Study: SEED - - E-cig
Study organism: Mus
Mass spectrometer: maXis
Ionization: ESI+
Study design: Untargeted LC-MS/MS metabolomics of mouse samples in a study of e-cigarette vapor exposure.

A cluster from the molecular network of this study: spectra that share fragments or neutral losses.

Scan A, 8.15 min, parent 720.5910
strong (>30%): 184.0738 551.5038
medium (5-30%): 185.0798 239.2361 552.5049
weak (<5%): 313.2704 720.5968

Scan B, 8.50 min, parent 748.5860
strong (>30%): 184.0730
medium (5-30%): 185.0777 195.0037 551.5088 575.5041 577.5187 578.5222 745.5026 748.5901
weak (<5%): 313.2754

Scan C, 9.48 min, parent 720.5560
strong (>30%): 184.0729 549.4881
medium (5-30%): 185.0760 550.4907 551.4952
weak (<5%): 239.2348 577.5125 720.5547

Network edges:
B = C +C2H4 (28.0300)
B = A +CO (27.9950)

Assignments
B: Fragments are those of a phosphatidylcholine. Mass fits PC 33:0, C41H82NO8P, as [M+H]+.
C: phosphatidylcholine; PC 31:0; C39H78NO8P; [M+H]+.
A: Main product ions: 313.2704 C19H37O3+, 239.2361 C16H31O+. Level 3: PC O-32:0 | C40H82NO7P | [M+H]+.
